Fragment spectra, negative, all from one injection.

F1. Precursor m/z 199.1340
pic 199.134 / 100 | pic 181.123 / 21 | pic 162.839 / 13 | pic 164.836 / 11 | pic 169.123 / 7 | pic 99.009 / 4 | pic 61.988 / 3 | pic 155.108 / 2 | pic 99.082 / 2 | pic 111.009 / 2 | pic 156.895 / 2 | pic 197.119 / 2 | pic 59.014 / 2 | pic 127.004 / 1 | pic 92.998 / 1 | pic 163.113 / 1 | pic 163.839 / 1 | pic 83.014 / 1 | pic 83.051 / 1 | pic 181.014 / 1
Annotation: The ion is C11H19O3-. Energy setting: 27.5.
Peak formulas, by exact mass: 59.014 C2H3O2-; 83.014 C4H3O2-; 83.051 C5H7O-; 99.009 C4H3O3-; 99.082 C6H11O-; 155.108 C9H15O2- (C2H4O lost); 163.113 C11H15O- (2 H2O lost); 169.123 C10H17O2- (CH2O lost); 181.123 C11H17O2- (H2O lost); 199.134 C11H19O3- (precursor)

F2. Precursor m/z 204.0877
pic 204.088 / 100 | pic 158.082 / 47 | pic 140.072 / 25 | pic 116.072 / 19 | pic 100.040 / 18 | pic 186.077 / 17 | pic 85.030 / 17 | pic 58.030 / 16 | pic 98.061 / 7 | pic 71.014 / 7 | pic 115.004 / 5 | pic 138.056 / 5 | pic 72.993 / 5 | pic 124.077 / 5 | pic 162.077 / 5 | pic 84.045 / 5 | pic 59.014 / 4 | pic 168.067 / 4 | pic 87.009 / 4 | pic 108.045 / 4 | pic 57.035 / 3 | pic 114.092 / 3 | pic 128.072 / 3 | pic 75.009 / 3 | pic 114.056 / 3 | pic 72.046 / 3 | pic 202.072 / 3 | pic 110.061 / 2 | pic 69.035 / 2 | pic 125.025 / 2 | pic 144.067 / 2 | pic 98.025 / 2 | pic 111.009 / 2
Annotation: The ion is C8H14NO5-. Energy setting: 27.5.
Peak formulas, by exact mass: 57.035 C3H5O-; 58.030 C2H4NO-; 59.014 C2H3O2-; 69.035 C4H5O-; 71.014 C3H3O2-; 72.046 C3H6NO-; 72.993 C2HO3-; 75.009 C2H3O3-; 84.045 C4H6NO-; 85.030 C4H5O2-; 87.009 C3H3O3-; 98.025 C4H4NO2-; 98.061 C5H8NO-; 100.040 C4H6NO2-; 108.045 C6H6NO- (C2H8O4 lost); 110.061 C6H8NO- (C2H6O4 lost); 111.009 C5H3O3- (C3H11NO2 lost); 114.056 C5H8NO2- (C3H6O3 lost); 114.092 C6H12NO- (C2H2O4 lost); 115.004 C4H3O4- (C4H11NO lost); 116.072 C5H10NO2- (C3H4O3 lost); 124.077 C7H10NO- (CH4O4 lost); 125.025 C6H5O3- (C2H9NO2 lost); 128.072 C6H10NO2- (C2H4O3 lost); 138.056 C7H8NO2- (CH6O3 lost); 140.072 C7H10NO2- (CH2O2 + H2O lost); 144.067 C6H10NO3- (C2H4O2 lost); 158.082 C7H12NO3- (CH2O2 lost); 162.077 C6H12NO4- (C2H2O lost); 168.067 C8H10NO3- (2 H2O lost); 186.077 C8H12NO4- (H2O lost); 204.088 C8H14NO5- (precursor)

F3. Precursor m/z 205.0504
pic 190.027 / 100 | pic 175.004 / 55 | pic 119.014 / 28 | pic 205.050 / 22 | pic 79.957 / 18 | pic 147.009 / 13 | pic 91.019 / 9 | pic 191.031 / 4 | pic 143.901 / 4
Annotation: Ion C11H9O4-, likely [M-H]- of C11H10O4; structure open. Energy setting: 27.5.
Peak formulas, by exact mass: 190.027 C10H6O4-•; 205.050 C11H9O4- (precursor)

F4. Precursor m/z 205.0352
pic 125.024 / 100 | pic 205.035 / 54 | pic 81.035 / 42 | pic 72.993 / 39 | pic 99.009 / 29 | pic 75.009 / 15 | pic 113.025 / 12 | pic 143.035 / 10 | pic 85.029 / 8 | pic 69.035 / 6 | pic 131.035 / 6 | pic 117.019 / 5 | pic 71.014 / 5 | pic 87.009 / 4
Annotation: Ion C7H9O7-, likely [M-H]- of C7H10O7; structure open. Energy setting: 27.5.
Peak formulas, by exact mass: 69.035 C4H5O-; 71.014 C3H3O2-; 72.993 C2HO3-; 75.009 C2H3O3-; 81.035 C5H5O-; 85.029 C4H5O2-; 87.009 C3H3O3-; 99.009 C4H3O3-; 113.025 C5H5O3- (C2H4O4 lost); 117.019 C4H5O4- (C3H4O3 lost); 125.024 C6H5O3- (CH4O4 lost); 131.035 C5H7O4- (C2H2O3 lost); 143.035 C6H7O4- (CH2O3 lost); 205.035 C7H9O7- (precursor)
Candidates for C7H10O7 [M-H]-, with the chance of each: O=C(O)C(O)CC1OC(=O)C(O)C1O (14%); 2,6-dihydroxy-4-oxoheptanedioic acid, O=C(CC(O)C(=O)O)CC(O)C(=O)O (4%); something else (82%)

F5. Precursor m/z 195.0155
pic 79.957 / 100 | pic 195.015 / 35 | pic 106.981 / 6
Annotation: Tentative composition C6H11O3S2-. Energy setting: 27.5.
Peak formulas, by exact mass: 106.981 C2H3O3S- (C4H8S lost); 195.015 C6H11O3S2- (precursor)

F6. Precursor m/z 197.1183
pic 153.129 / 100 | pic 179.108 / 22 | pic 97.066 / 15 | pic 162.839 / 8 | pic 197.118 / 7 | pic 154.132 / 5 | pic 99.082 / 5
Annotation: The ion is C11H17O3-. Energy setting: 27.5.
Peak formulas, by exact mass: 97.066 C6H9O-; 99.082 C6H11O- (C5H6O2 lost); 153.129 C10H17O- (CO2 lost); 179.108 C11H15O2- (H2O lost); 197.118 C11H17O3- (precursor)

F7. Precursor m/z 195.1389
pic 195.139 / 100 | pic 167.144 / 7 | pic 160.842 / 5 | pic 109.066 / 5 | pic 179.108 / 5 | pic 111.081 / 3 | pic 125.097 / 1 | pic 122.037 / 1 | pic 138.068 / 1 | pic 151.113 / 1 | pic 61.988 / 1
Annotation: Ion C12H19O2-, likely [M-H]- of C12H20O2; structure open. Energy setting: 27.5.
Peak formulas, by exact mass: 109.066 C7H9O- (C5H10O lost); 111.081 C7H11O- (C5H8O lost); 125.097 C8H13O- (C4H6O lost); 138.068 C8H10O2-•; 151.113 C10H15O- (C2H4O lost); 167.144 C11H19O- (CO lost); 179.108 C11H15O2- (CH4 lost); 195.139 C12H19O2- (precursor)

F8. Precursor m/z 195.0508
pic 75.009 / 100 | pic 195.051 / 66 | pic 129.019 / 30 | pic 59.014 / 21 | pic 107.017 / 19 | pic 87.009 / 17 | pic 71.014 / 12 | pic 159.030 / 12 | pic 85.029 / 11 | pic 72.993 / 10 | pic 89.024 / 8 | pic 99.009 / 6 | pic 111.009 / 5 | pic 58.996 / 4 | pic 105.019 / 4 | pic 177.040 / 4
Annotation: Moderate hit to Gluconic acid, O=C(O)C(O)C(O)C(O)C(O)CO; C6H12O7 as [M-H]-. The formula is firmer than the structure. Energy setting: 27.5.
Peak formulas, by exact mass: 59.014 C2H3O2-; 71.014 C3H3O2-; 72.993 C2HO3-; 75.009 C2H3O3-; 85.029 C4H5O2-; 87.009 C3H3O3-; 89.024 C3H5O3-; 99.009 C4H3O3- (C2H8O4 lost); 129.019 C5H5O4- (CH6O3 lost); 159.030 C6H7O5- (2 H2O lost); 177.040 C6H9O6- (H2O lost); 195.051 C6H11O7- (precursor)

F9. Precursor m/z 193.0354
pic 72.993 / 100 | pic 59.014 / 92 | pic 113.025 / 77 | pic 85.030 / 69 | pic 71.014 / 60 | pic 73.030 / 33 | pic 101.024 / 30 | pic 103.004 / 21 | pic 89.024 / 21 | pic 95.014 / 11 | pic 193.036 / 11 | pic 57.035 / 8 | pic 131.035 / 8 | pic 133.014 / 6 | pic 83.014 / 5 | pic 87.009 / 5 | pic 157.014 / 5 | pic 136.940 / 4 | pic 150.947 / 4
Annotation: The ion is C6H9O7-. Energy setting: 27.5.
Peak formulas, by exact mass: 57.035 C3H5O-; 59.014 C2H3O2-; 71.014 C3H3O2-; 72.993 C2HO3-; 73.030 C3H5O2-; 83.014 C4H3O2-; 85.030 C4H5O2-; 87.009 C3H3O3-; 89.024 C3H5O3-; 95.014 C5H3O2- (CH6O5 lost); 101.024 C4H5O3- (C2H4O4 lost); 103.004 C3H3O4- (C3H6O3 lost); 113.025 C5H5O3- (CH4O4 lost); 131.035 C5H7O4- (CH2O3 lost); 133.014 C4H5O5- (C2H4O2 lost); 157.014 C6H5O5- (2 H2O lost); 193.036 C6H9O7- (precursor)

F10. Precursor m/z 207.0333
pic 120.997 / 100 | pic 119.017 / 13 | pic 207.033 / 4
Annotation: Ion C7H11O5S-, likely [M-H]- of C7H12O5S; structure open. Energy setting: 27.5.
Peak formulas, by exact mass: 119.017 C4H7O2S- (C3H4O3 lost); 120.997 C3H5O3S- (C4H6O2 lost); 207.033 C7H11O5S- (precursor)
Candidates for C7H12O5S [M-H]-, with the chance of each: CC(CC(=O)O)SCC(O)C(=O)O (in silico) (4%); O=C(O)CCCSCC(O)C(=O)O (in silico) (4%); CC(CSCC(O)C(=O)O)C(=O)O (in silico) (3%); something else (89%)

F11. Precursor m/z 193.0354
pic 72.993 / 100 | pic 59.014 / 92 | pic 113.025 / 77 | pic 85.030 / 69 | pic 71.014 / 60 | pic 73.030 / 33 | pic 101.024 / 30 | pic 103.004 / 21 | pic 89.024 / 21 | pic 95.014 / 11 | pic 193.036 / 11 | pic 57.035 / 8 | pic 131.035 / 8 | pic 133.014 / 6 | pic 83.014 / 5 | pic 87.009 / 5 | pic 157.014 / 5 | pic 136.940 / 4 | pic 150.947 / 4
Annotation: The ion is C6H9O7-. Energy setting: 27.5.
Peak formulas, by exact mass: 57.035 C3H5O-; 59.014 C2H3O2-; 71.014 C3H3O2-; 72.993 C2HO3-; 73.030 C3H5O2-; 83.014 C4H3O2-; 85.030 C4H5O2-; 87.009 C3H3O3-; 89.024 C3H5O3-; 95.014 C5H3O2- (CH6O5 lost); 101.024 C4H5O3- (C2H4O4 lost); 103.004 C3H3O4- (C3H6O3 lost); 113.025 C5H5O3- (CH4O4 lost); 131.035 C5H7O4- (CH2O3 lost); 133.014 C4H5O5- (C2H4O2 lost); 157.014 C6H5O5- (2 H2O lost); 193.036 C6H9O7- (precursor)

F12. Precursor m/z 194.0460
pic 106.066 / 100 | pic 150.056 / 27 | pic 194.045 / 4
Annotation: Ion C9H8NO4-, likely [M-H]- of C9H9NO4; structure open. Energy setting: 27.5.
Peak formulas, by exact mass: 106.066 C7H8N- (C2O4 lost); 150.056 C8H8NO2- (CO2 lost); 194.045 C9H8NO4- (precursor)

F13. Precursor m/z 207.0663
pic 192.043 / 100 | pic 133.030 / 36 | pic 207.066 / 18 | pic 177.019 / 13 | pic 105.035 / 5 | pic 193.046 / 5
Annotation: Level 2: Methyl ferulate | C11H12O4 | [M-H]- | COC(=O)C=Cc1ccc(O)c(OC)c1. Energy setting: 27.5.
Peak formulas, by exact mass: 105.035 C7H5O-; 133.030 C8H5O2- (C3H6O2 lost); 177.019 C9H5O4- (C2H6 lost); 192.043 C10H8O4-•; 207.066 C11H11O4- (precursor)

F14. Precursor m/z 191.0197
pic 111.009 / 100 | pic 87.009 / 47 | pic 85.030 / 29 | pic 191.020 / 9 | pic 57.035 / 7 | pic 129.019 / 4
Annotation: Putatively Citric acid (C6H8O7, [M-H]-): O=C(O)CC(O)(CC(=O)O)C(=O)O. Energy setting: 27.5.
Peak formulas, by exact mass: 57.035 C3H5O-; 85.030 C4H5O2-; 87.009 C3H3O3-; 111.009 C5H3O3- (CH4O4 lost); 129.019 C5H5O4- (CH2O3 lost); 191.020 C6H7O7- (precursor)

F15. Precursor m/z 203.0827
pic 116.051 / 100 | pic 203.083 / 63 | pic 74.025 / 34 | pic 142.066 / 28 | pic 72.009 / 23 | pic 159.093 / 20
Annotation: [M-H]- of Tryptophan (C11H12N2O2); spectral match. NC(Cc1c[nH]c2ccccc12)C(=O)O. Energy setting: 27.5.
Peak formulas, by exact mass: 72.009 C2H2NO2-; 74.025 C2H4NO2- glycinate; 116.051 C8H6N- (C3H5NO2 lost); 142.066 C10H8N- (CH3NO2 lost); 159.093 C10H11N2- (CO2 lost); 203.083 C11H11N2O2- (precursor)

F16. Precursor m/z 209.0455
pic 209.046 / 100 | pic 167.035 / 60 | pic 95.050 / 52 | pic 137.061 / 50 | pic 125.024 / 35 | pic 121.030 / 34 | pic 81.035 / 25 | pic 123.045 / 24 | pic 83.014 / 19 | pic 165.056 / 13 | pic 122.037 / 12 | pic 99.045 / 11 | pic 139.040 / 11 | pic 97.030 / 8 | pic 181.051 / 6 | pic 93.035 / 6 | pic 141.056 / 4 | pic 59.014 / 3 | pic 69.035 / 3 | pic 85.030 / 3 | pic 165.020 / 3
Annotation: The ion is C10H9O5-. Energy setting: 27.5.
Peak formulas, by exact mass: 59.014 C2H3O2-; 69.035 C4H5O-; 81.035 C5H5O-; 83.014 C4H3O2-; 85.030 C4H5O2-; 93.035 C6H5O-; 95.050 C6H7O-; 97.030 C5H5O2-; 121.030 C7H5O2- (C3H4O3 lost); 122.037 C7H6O2-•; 123.045 C7H7O2- (C3H2O3 lost); 125.024 C6H5O3- (C4H4O2 lost); 137.061 C8H9O2- (C2O3 lost); 139.040 C7H7O3- (C3H2O2 lost); 165.020 C8H5O4- (C2H4O lost); 165.056 C9H9O3- (CO2 lost); 167.035 C8H7O4- (C2H2O lost); 181.051 C9H9O4- (CO lost); 209.046 C10H9O5- (precursor)

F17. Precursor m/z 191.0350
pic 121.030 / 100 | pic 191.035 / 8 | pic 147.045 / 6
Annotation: Ion C10H7O4-, likely [M-H]- of C10H8O4; structure open. Energy setting: 27.5.
Peak formulas, by exact mass: 121.030 C7H5O2- (C3H2O2 lost); 147.045 C9H7O2- (CO2 lost); 191.035 C10H7O4- (precursor)

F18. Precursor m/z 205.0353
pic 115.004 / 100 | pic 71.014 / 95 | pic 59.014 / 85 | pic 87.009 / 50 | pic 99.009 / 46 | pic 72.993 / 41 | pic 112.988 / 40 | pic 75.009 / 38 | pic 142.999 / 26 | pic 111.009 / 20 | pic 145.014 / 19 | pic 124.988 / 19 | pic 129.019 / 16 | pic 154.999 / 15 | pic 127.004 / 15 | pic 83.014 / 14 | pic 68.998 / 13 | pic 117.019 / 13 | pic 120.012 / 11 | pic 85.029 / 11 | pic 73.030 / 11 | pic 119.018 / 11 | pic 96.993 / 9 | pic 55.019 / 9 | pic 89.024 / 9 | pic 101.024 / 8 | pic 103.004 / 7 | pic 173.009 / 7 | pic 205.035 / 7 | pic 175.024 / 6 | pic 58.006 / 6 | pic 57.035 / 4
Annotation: The ion is C7H9O7-. Energy setting: 27.5.
Peak formulas, by exact mass: 55.019 C3H3O-; 57.035 C3H5O-; 59.014 C2H3O2-; 68.998 C3HO2-; 71.014 C3H3O2-; 72.993 C2HO3-; 73.030 C3H5O2-; 75.009 C2H3O3-; 83.014 C4H3O2-; 85.029 C4H5O2-; 87.009 C3H3O3-; 89.024 C3H5O3-; 96.993 C4HO3-; 99.009 C4H3O3-; 101.024 C4H5O3-; 103.004 C3H3O4-; 111.009 C5H3O3- (C2H6O4 lost); 112.988 C4HO4- (C3H8O3 lost); 115.004 C4H3O4- (C3H6O3 lost); 117.019 C4H5O4- (C3H4O3 lost); 127.004 C5H3O4- (C2H6O3 lost); 129.019 C5H5O4- (C2H4O3 lost); 142.999 C5H3O5- (C2H6O2 lost); 145.014 C5H5O5- (C2H4O2 lost); 173.009 C6H5O6- (CH4O lost); 175.024 C6H7O6- (CH2O lost); 205.035 C7H9O7- (precursor)

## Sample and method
Study organism: Allium macrostemon
Mass spectrometer: Q Exactive
Project: Reference metabolome of Allium macrostemon, several tissues, redundant spectra removed
